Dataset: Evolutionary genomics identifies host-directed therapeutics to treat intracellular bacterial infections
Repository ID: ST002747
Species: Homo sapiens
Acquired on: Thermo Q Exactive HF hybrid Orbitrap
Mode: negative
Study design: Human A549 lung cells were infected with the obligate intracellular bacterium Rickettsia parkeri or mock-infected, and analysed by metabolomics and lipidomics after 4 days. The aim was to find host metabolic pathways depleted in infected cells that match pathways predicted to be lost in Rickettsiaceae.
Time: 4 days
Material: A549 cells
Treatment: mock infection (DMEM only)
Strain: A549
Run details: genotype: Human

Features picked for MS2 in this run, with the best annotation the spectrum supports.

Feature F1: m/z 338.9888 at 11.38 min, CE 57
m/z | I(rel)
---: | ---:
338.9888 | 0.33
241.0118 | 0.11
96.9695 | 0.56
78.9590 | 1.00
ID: Peaks explained: 241.0118 C6H10O8P-, 96.9695 H2O4P-, 78.9590 O3P-. Likely formula C6H14O12P2 ([M-H]-, ion C6H13O12P2-). Class: Organooxygen compounds. Confidence 0.98.
Possible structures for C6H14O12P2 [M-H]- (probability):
- Fosfructose, O=P(O)(O)OCC1OC(O)(COP(=O)(O)O)C(O)C1O, p=30%
- 1,6-di-O-phosphono-fructose, O=C(COP(=O)(O)O)C(O)C(O)C(O)COP(=O)(O)O, p=14%
- Fructose 2,6-bisphosphate, O=P(O)(O)OCC1OC(CO)(OP(=O)(O)O)C(O)C1O, p=13%
- not listed, p=43%

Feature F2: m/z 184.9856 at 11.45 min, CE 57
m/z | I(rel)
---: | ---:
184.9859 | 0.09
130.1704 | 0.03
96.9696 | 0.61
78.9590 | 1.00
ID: Main product ions: 96.9696 H2O4P-, 78.9590 O3P-. Likely formula C3H7O7P ([M-H]-, ion C3H6O7P-). Confidence 0.94.
Possible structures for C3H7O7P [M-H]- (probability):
- 3-phosphoglyceric acid, O=C(O)C(O)COP(=O)(O)O, p=14%
- 2-phosphoglyceric acid, O=C(O)C(CO)OP(=O)(O)O, p=7%
- not listed, p=79%

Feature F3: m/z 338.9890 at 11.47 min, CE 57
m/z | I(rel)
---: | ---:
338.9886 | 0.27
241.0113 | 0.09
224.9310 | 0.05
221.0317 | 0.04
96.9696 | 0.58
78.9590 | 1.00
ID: Assigned ions: 241.0113 C6H10O8P-, 96.9696 H2O4P-, 78.9590 O3P-. Likely formula C6H14O12P2 ([M-H]-, ion C6H13O12P2-). Class: Organooxygen compounds. Confidence 0.99.
Possible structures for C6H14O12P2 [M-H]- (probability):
- Fructose 2,6-bisphosphate, O=P(O)(O)OCC1OC(CO)(OP(=O)(O)O)C(O)C1O, p=25%
- Fosfructose, O=P(O)(O)OCC1OC(O)(COP(=O)(O)O)C(O)C1O, p=14%
- O=P(O)(O)OC1C(O)OC(CO)C(O)C1OP(=O)(O)O, p=12%
- 1,6-di-O-phosphono-fructose, O=C(COP(=O)(O)O)C(O)C(O)C(O)COP(=O)(O)O, p=11%
- Glucose-1,6-diphosphate, O=P(O)(O)OCC1OC(OP(=O)(O)O)C(O)C(O)C1O, p=7%
- not listed, p=31%

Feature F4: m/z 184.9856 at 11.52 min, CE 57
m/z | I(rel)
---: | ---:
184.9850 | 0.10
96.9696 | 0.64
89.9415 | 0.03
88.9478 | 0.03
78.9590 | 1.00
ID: Peaks explained: 96.9696 H2O4P-, 78.9590 O3P-. Likely formula C3H7O7P ([M-H]-, ion C3H6O7P-). Confidence 0.98.
Possible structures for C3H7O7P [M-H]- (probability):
- 3-phosphoglyceric acid, O=C(O)C(O)COP(=O)(O)O, p=6%
- 2-phosphoglyceric acid, O=C(O)C(CO)OP(=O)(O)O, p=6%
- not listed, p=88%

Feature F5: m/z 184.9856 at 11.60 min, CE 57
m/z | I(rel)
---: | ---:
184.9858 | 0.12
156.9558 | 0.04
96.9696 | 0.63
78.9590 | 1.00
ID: Likely formula C3H7O7P ([M-H]-, ion C3H6O7P-). Confidence 0.99.
Possible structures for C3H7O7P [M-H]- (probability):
- 3-phosphoglyceric acid, O=C(O)C(O)COP(=O)(O)O, p=30%
- 2-phosphoglyceric acid, O=C(O)C(CO)OP(=O)(O)O, p=25%
- phosphono 2,3-dihydroxypropanoate, O=C(OP(=O)(O)O)C(O)CO, p=7%
- not listed, p=38%

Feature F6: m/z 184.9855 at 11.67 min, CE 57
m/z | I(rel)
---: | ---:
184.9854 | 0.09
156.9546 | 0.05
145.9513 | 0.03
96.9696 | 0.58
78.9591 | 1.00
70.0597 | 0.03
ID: Peaks explained: 156.9546 CH2O7P-, 96.9696 H2O4P-, 78.9591 O3P-. Likely formula C3H7O7P ([M-H]-, ion C3H6O7P-). Confidence 0.99.
Possible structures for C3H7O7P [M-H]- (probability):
- 3-phosphoglyceric acid, O=C(O)C(O)COP(=O)(O)O, p=30%
- 2-phosphoglyceric acid, O=C(O)C(CO)OP(=O)(O)O, p=25%
- phosphono 2,3-dihydroxypropanoate, O=C(OP(=O)(O)O)C(O)CO, p=7%
- not listed, p=38%

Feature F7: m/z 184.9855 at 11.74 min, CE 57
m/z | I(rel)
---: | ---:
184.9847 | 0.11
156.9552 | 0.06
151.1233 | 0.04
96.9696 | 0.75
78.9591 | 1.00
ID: Fragments: 156.9552 CH2O7P-, 96.9696 H2O4P-, 78.9591 O3P-. Likely formula C3H7O7P ([M-H]-, ion C3H6O7P-). Confidence 0.99.
Possible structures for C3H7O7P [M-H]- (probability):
- 3-phosphoglyceric acid, O=C(O)C(O)COP(=O)(O)O, p=30%
- 2-phosphoglyceric acid, O=C(O)C(CO)OP(=O)(O)O, p=25%
- phosphono 2,3-dihydroxypropanoate, O=C(OP(=O)(O)O)C(O)CO, p=7%
- not listed, p=38%
